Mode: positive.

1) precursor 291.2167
55.055(49)(C4H7+) 71.050(4) 73.029(20)(C3H5O2+) 83.086(100)(C6H11+) 91.039(19)(C3H7O3+) 101.096(18)(C6H13O+) 122.921(2) 128.986(2) 211.051(3) 267.783(3)
Likely formula C15H30O5 ([M+H]+, ion C15H31O5+). Elutes at 6.3 min.

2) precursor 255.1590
57.071(22)(C4H9+) 59.050(4)(C3H7O+) 83.086(4) 95.086(8)(C7H11+) 107.086(6)(C8H11+) 109.102(26)(C8H13+) 111.080(7)(C7H11O+) 123.081(3) 123.117(3) 125.096(7)(C8H13O+) 125.867(2) 135.081(6)(C9H11O+) 135.117(3) 137.096(10)(C9H13O+) 139.075(21)(C8H11O2+) 149.133(18)(C11H17+) 151.148(19)(C11H19+) 153.091(4)(C9H13O2+) 167.143(16)(C11H19O+ (loss of C3H4O3)) 175.148(3) 191.143(7)(C13H19O+ (loss of CH2O2 + H2O)) 193.158(4) 195.138(100)(C12H19O2+ (loss of C2H4O2)) 255.158(2)(precursor)
Likely formula C14H22O4 ([M+H]+, ion C14H23O4+). Elutes at 8.2 min.

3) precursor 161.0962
69.992(6) 88.022(10) 91.055(7)(C7H7+ (loss of C4H6O)) 105.070(10)(C8H9+ (loss of C3H4O)) 116.070(7) 119.086(14)(C9H11+ (loss of C2H2O)) 133.035(29) 133.065(100)(C9H9O+ (loss of C2H4)) 137.987(17) 151.045(14) 161.096(60)(precursor)
The ion is C11H13O+. Elutes at 7.7 min.
Chance of each structure: 32% Ethyl 3-phenylpropionate, CCOC(=O)CCc1ccccc1 as [M+H-H2O]+; 4% 3-(4-ethylphenyl)propanoic Acid, CCc1ccc(CCC(=O)O)cc1 as [M+H-H2O]+; 4% 1-(4-ethylphenyl)prop-2-en-1-one, C=CC(=O)c1ccc(CC)cc1 as [M+H]+; 60% none of these

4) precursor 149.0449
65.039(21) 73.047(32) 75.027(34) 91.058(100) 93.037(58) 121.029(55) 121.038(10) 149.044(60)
No annotation. Elutes at 6.8 min.

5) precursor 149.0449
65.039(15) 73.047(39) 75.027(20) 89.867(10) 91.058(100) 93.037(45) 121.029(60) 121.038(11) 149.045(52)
Unknown. Elutes at 7.8 min.

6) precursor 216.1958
55.055(50)(C4H7+) 57.071(26)(C4H9+) 67.055(12)(C5H7+) 69.070(56)(C5H9+) 71.050(9)(C4H7O+) 71.086(16)(C5H11+) 79.055(8)(C6H7+) 81.070(43)(C6H9+) 83.086(100)(C6H11+) 85.065(8)(C5H9O+) 86.060(10)(C4H8NO+) 93.070(22)(C7H9+) 95.086(29)(C7H11+) 97.065(31)(C6H9O+) 97.102(59)(C7H13+) 100.076(13)(C5H10NO+) 107.086(39)(C8H11+) 109.101(13)(C8H13+) 111.081(23)(C7H11O+) 114.092(11)(C6H12NO+) 121.101(29)(C9H13+ (loss of C3H13NO2)) 123.117(11)(C9H15+ (loss of C3H11NO2)) 125.096(18) 135.117(7)(C10H15+ (loss of C2H11NO2)) 139.112(9)(C9H15O+ (loss of C3H11NO)) 163.148(88)(C12H19+ (loss of 2 H2O + NH3)) 181.159(34)(C12H21O+ (loss of H2O + NH3)) 198.185(12)(C12H24NO+ (loss of H2O))
The ion is C12H26NO2+. Likely class: Fatty Acyls. Elutes at 6.5 min.

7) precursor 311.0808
68.050(6)(C4H6N+) 92.050(19)(C6H6N+) 108.045(46)(C6H6NO+) 110.060(4)(C6H8NO+) 127.050(3)(C5H7N2O2+) 154.061(5)(C6H8N3O2+) 155.069(7) 156.011(78)(C6H6NO2S+) 156.077(100)(C6H10N3O2+) 173.059(5) 218.023(14)(C6H8N3O4S+ (loss of C6H7N)) 230.080(4) 236.033(4) 245.103(21)(C12H13N4O2+ (loss of H2O2S)) 311.081(70)(precursor)
C12H14N4O4S, seen as [M+H]+. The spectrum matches Sulfadimethoxine, COc1cc(NS(=O)(=O)c2ccc(N)cc2)nc(OC)n1 (MSI level 2). Could also be Sulfadoxine (COc1ncnc(NS(=O)(=O)c2ccc(N)cc2)c1OC). Compound class: Benzenoids / Benzene and substituted derivatives. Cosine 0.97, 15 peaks. Elutes at 5.9 min.

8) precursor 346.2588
57.071(6)(C4H9+) 58.066(7)(C3H8N+) 72.081(15)(C4H10N+) 73.029(3)(C3H5O2+) 100.112(25)(C6H14N+) 114.128(18)(C7H16N+) 143.034(4)(C6H7O4+) 156.175(78)(C10H22N+) 174.185(5)(C10H24NO+) 290.196(33)(C14H28NO5+ (loss of C4H8)) 346.259(100)(precursor)
The ion is C18H36NO5+. Likely class: Carboxylic acids and derivatives. Elutes at 5.7 min.

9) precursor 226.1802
55.055(30)(C4H7+) 57.071(21)(C4H9+) 67.055(23)(C5H7+) 69.071(36)(C5H9+) 71.086(13)(C5H11+) 79.055(12)(C6H7+) 81.070(63)(C6H9+) 83.086(76)(C6H11+) 86.061(9) 93.070(25)(C7H9+) 95.086(52)(C7H11+) 97.065(16)(C6H9O+) 97.102(44)(C7H13+) 100.076(15)(C5H10NO+) 107.086(37)(C8H11+) 110.097(11)(C7H12N+) 111.081(16)(C7H11O+) 114.092(14)(C6H12NO+) 121.102(35)(C9H13+) 124.112(15)(C8H14N+) 125.096(10)(C8H13O+) 138.128(9)(C9H16N+ (loss of C4H8O2)) 163.148(53)(C12H19+ (loss of CH5NO2)) 173.132(15) 180.175(100)(C12H22N+ (loss of CH2O2)) 181.159(18)(C12H21O+ (loss of CH3NO)) 198.186(15) 226.180(81)(precursor)
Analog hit: FA 13:1;O2 | [M+H-H2O]+ | delta -0.9840 | +HN -O. That gives C13H24NO2+. Suggests O replaced by NH (such as acid to amide). Treat the relationship as a lead only. Elutes at 7.3 min.

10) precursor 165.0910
52.946(3) 79.055(4)(C6H7+ (loss of C4H6O2)) 83.061(4) 93.070(5)(C7H9+ (loss of C3H4O2)) 105.070(31)(C8H9+ (loss of C2H4O2)) 107.061(13) 116.966(3) 119.085(9)(C9H11+ (loss of CH2O2)) 121.101(100)(C9H13+ (loss of CO2)) 123.081(10)(C8H11O+ (loss of C2H2O)) 124.087(8) 132.998(3) 133.076(3) 147.080(7)(C10H11O+ (loss of H2O)) 148.086(9) 165.091(12)(precursor)
Likely formula C10H12O2 ([M+H]+, ion C10H13O2+). Likely class: Benzene and substituted derivatives. Elutes at 7.1 min.
Chance of each structure for C10H12O2 [M+H]+: 30% 2,4,6-trimethylbenzoic acid, Cc1cc(C)c(C(=O)O)c(C)c1; 10% 3,4,5-trimethylbenzoic acid, Cc1cc(C(=O)O)cc(C)c1C; 8% 2,4,5-trimethylbenzoic acid, Cc1cc(C)c(C(=O)O)cc1C; 4% 2,3,4-trimethylbenzoic acid, Cc1ccc(C(=O)O)c(C)c1C; 48% none of these

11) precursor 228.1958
52.899(5) 55.055(30)(C4H7+) 57.071(13)(C4H9+) 67.055(37)(C5H7+) 69.071(25)(C5H9+) 71.086(5)(C5H11+) 72.045(7)(C3H6NO+) 76.111(5) 81.070(37)(C6H9+) 83.086(34)(C6H11+) 93.070(16)(C7H9+) 95.086(100)(C7H11+) 97.102(19)(C7H13+) 109.102(59)(C8H13+) 116.107(11)(C6H14NO+) 117.128(7)(C7H17O+) 119.086(9)(C9H11+) 133.101(15)(C10H13+ (loss of C3H13NO2)) 151.149(7)(C11H19+ (loss of C2H7NO2)) 161.192(5) 169.068(5) 175.149(37)(C13H19+ (loss of 2 H2O + NH3)) 193.158(8)(C13H21O+ (loss of H2O + NH3))
The ion is C13H26NO2+. Elutes at 8.0 min.

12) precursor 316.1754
55.055(6)(C4H7+) 56.050(6)(C3H6N+) 57.998(3) 72.045(7)(C3H6NO+) 73.029(3) 74.061(100)(C3H8NO+) 83.086(4)(C6H11+) 98.060(5)(C5H8NO+) 102.055(14)(C4H8NO2+) 144.066(99)(C6H10NO3+) 244.154(3) 266.807(3) 288.181(4)(C14H26NO5+ (loss of CO)) 298.163(14)
The ion is C15H26NO6+. Elutes at 6.4 min.

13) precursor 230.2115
55.055(44)(C4H7+) 57.071(44)(C4H9+) 67.055(15)(C5H7+) 69.070(100)(C5H9+) 71.050(7)(C4H7O+) 71.086(29)(C5H11+) 79.055(14)(C6H7+) 81.070(39)(C6H9+) 83.086(73)(C6H11+) 85.102(8)(C6H13+) 93.070(27)(C7H9+) 95.086(52)(C7H11+) 97.065(27)(C6H9O+) 97.102(73)(C7H13+) 100.076(14)(C5H10NO+) 107.086(25)(C8H11+) 109.101(20)(C8H13+) 111.081(25)(C7H11O+) 111.117(22)(C8H15+) 121.101(54)(C9H13+) 123.117(9)(C9H15+) 125.096(22)(C8H13O+) 135.117(38)(C10H15+ (loss of C3H13NO2)) 139.112(19) 153.127(9)(C10H17O+ (loss of C3H11NO)) 177.164(73)(C13H21+ (loss of 2 H2O + NH3)) 195.174(33)(C13H23O+ (loss of H2O + NH3)) 212.201(13)(C13H26NO+ (loss of H2O))
The ion is C13H28NO2+. Likely class: Fatty Acyls. Elutes at 7.4 min.

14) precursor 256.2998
57.071(20)(C4H9+) 64.073(1) 64.077(1) 71.086(24)(C5H11+) 95.060(1) 144.175(23)(C9H22N+) 160.090(1) 225.114(1) 256.300(100)(precursor)
The ion is C17H38N+. Likely class: Organonitrogen compounds. Elutes at 7.9 min.

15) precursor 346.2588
57.071(5)(C4H9+) 58.066(7)(C3H8N+) 72.081(16)(C4H10N+) 73.029(2) 100.112(25)(C6H14N+) 114.128(18)(C7H16N+) 143.034(3) 156.175(85)(C10H22N+) 174.185(12)(C10H24NO+) 272.185(10)(C14H26NO4+ (loss of C4H10O)) 290.196(11)(C14H28NO5+ (loss of C4H8)) 346.259(100)(precursor)
The ion is C18H36NO5+. Likely class: Carboxylic acids and derivatives. Elutes at 6.2 min.

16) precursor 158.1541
55.935(2) 57.071(18)(C4H9+) 72.081(2) 97.008(2) 102.092(51)(C5H12NO+ (loss of C4H8)) 113.060(1) 116.107(1) 125.003(5) 128.951(1) 146.961(2) 158.154(100)(precursor)
Likely formula C9H19NO ([M+H]+, ion C9H20NO+). Elutes at 7.6 min.

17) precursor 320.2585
119.086(4) 147.081(100)(C10H11O+) 156.175(10)(C10H22N+) 191.107(20)(C12H15O2+) 320.259(4)(precursor)
Likely formula C20H33NO2 ([M+H]+, ion C20H34NO2+). Likely class: Benzene and substituted derivatives. Elutes at 7.2 min.
Chance of each structure for C20H33NO2 [M+H]+: 13% CCCCN(CCCC)CCOC(=O)c1c(C)cc(C)cc1C (in silico); 87% none of these

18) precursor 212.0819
167.060(5)(C11H7N2+ (loss of CH3NO)) 185.071(100)(C11H9N2O+ (loss of HCN)) 212.082(31)(precursor)
Likely formula C12H9N3O ([M+H]+, ion C12H10N3O+). Elutes at 6.8 min.
Chance of each structure for C12H9N3O [M+H]+: 25% 9H-Pyrido[3,4-b]indole-1-carboxamide, NC(=O)c1nccc2c1[nH]c1ccccc12; 12% 9H-pyrido[3,4-b]indole-3-carboxamide, NC(=O)c1cc2c(cn1)[nH]c1ccccc12; 63% none of these

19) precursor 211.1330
69.070(4)(C5H9+) 71.050(12)(C4H7O+) 95.086(7)(C7H11+) 107.086(3) 111.044(18)(C6H7O2+) 113.060(4) 123.081(100)(C8H11O+ (loss of C4H8O2)) 123.117(3) 125.096(17)(C8H13O+ (loss of C4H6O2)) 127.075(4) 141.091(5)(C8H13O2+ (loss of C4H6O)) 151.112(12)(C10H15O+ (loss of C2H4O2)) 153.091(78)(C9H13O2+ (loss of C3H6O)) 165.128(11)(C11H17O+ (loss of CH2O2)) 187.917(3) 193.122(6)(C12H17O2+ (loss of H2O)) 193.159(5) 205.927(2) 211.133(84)(precursor)
The ion is C12H19O3+. Elutes at 6.4 min.

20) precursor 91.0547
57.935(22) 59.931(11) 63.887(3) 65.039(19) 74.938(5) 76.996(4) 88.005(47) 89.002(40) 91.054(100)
Unassigned. Elutes at 5.9 min.

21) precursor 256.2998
57.071(25)(C4H9+) 71.086(27)(C5H11+) 76.999(4) 144.175(26)(C9H22N+) 196.141(8) 256.299(100)(precursor)
The ion is C17H38N+. Likely class: Organonitrogen compounds. Elutes at 8.2 min.

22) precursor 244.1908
55.055(7)(C4H7+) 57.071(9)(C4H9+) 67.055(10)(C5H7+) 69.071(11)(C5H9+) 71.086(4)(C5H11+) 81.070(19)(C6H9+) 83.086(23)(C6H11+) 86.060(3) 93.070(7)(C7H9+) 95.086(17)(C7H11+) 97.065(4)(C6H9O+) 97.102(15)(C7H13+) 100.076(4) 107.086(14)(C8H11+) 109.101(4) 111.080(5)(C7H11O+) 114.091(5)(C6H12NO+) 121.101(11)(C9H13+) 124.112(5)(C8H14N+) 135.116(4)(C10H15+) 163.148(33)(C12H19+ (loss of CH7NO3)) 173.132(7)(C13H17+ (loss of H9NO3)) 180.175(53)(C12H22N+ (loss of CH2O2 + H2O)) 181.159(12)(C12H21O+ (loss of CH5NO2)) 198.185(10)(C12H24NO+ (loss of CH2O2)) 208.169(5) 226.180(100)(C13H24NO2+ (loss of H2O)) 226.206(4)
Likely formula C13H25NO3 ([M+H]+, ion C13H26NO3+). Likely class: Fatty Acyls. Elutes at 7.3 min.
Chance of each structure for C13H25NO3 [M+H]+: 21% 13-amino-13-oxotridecanoic acid, NC(=O)CCCCCCCCCCCC(=O)O (in silico); 79% none of these

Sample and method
Organism: Escherichia coli
MS platform: Q Exactive HF
Preparation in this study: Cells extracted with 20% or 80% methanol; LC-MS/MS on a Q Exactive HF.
Sample: genotype: cutA deletion; extract: 80% methanol
Study: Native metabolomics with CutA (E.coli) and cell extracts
